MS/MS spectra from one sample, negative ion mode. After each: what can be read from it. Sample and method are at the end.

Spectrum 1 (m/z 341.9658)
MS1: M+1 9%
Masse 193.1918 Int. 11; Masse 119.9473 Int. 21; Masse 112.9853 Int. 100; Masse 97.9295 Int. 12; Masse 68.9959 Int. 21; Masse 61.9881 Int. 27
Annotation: Unknown. Observed at 1413 s. Energy setting: 30.

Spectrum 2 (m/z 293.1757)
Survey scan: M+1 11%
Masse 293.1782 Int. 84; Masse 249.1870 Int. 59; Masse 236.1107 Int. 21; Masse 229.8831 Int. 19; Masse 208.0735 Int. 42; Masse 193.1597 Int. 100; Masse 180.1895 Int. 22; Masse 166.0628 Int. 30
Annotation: Unknown. Observed at 1506 s. Energy setting: 30.

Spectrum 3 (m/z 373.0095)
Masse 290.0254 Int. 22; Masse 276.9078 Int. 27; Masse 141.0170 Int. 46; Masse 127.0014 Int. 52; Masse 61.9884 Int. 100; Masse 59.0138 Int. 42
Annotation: No confident match or formula. Observed at 1519 s. Energy setting: 30.

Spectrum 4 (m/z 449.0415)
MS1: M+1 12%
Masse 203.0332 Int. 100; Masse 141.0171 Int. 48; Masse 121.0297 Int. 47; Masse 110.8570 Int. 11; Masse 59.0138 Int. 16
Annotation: No annotation. Observed at 1573 s. Energy setting: 30.

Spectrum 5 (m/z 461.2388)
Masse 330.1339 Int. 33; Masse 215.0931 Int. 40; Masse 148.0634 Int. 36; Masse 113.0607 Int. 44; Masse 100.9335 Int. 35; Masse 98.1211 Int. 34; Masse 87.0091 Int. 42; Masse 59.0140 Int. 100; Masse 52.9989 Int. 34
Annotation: Ion formula C22H37O10-; adduct and structure open. Observed at 1582 s. Energy setting: 30.
Peak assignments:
59.0140 C2H3O2-
87.0091 C3H3O3-
113.0607 C6H9O2-
215.0931 C10H15O5-

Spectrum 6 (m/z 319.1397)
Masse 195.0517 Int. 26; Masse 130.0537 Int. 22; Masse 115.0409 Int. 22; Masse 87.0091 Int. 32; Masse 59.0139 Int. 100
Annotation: Ion formula C14H23O8-; adduct and structure open. Observed at 1603 s. Energy setting: 30.
Peak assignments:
59.0139 C2H3O2-
87.0091 C3H3O3-
115.0409 C5H7O3-
195.0517 C6H11O7- (C8H12O lost)

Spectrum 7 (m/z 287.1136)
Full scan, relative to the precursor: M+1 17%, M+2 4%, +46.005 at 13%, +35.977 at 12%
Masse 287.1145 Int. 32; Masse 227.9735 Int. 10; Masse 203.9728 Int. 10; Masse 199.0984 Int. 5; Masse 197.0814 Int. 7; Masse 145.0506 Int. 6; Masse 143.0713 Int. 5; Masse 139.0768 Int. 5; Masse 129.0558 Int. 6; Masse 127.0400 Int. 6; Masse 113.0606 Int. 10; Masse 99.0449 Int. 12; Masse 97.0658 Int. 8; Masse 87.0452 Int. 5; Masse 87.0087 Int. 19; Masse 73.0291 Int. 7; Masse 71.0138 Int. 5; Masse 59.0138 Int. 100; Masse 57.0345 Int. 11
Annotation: Best ion formula, uncertain: C13H19O7-. Observed at 1664 s. Energy setting: 30.
Peak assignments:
57.0345 C3H5O-
59.0138 C2H3O2-
71.0138 C3H3O2-
73.0291 C3H5O2-
87.0087 C3H3O3-
87.0452 C4H7O2-
97.0658 C6H9O- (C7H10O6 lost)
99.0449 C5H7O2- (C8H12O5 lost)
113.0606 C6H9O2- (C7H10O5 lost)
127.0400 C6H7O3- (C7H12O4 lost)
129.0558 C6H9O3- (C7H10O4 lost)
139.0768 C8H11O2- (C5H8O5 lost)
143.0713 C7H11O3- (C6H8O4 lost)
145.0506 C6H9O4- (C7H10O3 lost)
197.0814 C10H13O4- (C3H6O3 lost)
199.0984 C10H15O4- (C3H4O3 lost)
287.1145 precursor

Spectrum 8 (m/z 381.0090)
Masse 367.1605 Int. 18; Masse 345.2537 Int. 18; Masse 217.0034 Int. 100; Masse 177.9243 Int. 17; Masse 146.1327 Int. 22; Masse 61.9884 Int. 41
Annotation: Not annotated. Observed at 1689 s. Energy setting: 30.

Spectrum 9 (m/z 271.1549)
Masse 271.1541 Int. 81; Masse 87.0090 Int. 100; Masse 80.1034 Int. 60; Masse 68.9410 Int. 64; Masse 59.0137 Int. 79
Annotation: Ion formula C14H23O5-; adduct and structure open. Observed at 1706 s. Energy setting: 30.
Peak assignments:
59.0137 C2H3O2-
87.0090 C3H3O3- (C11H20O2 lost)
271.1541 precursor

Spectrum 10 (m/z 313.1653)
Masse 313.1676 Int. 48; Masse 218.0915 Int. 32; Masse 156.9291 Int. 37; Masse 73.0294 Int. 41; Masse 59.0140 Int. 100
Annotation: Ion formula C16H25O6-; adduct and structure open. Observed at 1776 s. Energy setting: 30.
Peak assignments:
59.0140 C2H3O2-
73.0294 C3H5O2-
313.1676 precursor

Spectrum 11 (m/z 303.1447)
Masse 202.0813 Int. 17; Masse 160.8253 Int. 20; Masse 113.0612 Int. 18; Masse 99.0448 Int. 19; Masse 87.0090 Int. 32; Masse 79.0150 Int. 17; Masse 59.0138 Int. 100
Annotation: Ion formula C14H23O7-; adduct and structure open. Observed at 1781 s. Energy setting: 30.
Peak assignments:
59.0138 C2H3O2-
87.0090 C3H3O3-
99.0448 C5H7O2-
113.0612 C6H9O2- (C8H14O5 lost)

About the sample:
Organism or sample type: Caenorhabditis elegans
MS platform: Thermo Orbitrap ID-X Tribrid
Genotype: wild type
Medium: NGM plates with OP50, 51 mM NaCl
Time: day 1 adult
Material: whole worms (day 1 adults)
Method: negative mode lipidomics, C18
This injection: sample source: C.Elegans tissue
Project: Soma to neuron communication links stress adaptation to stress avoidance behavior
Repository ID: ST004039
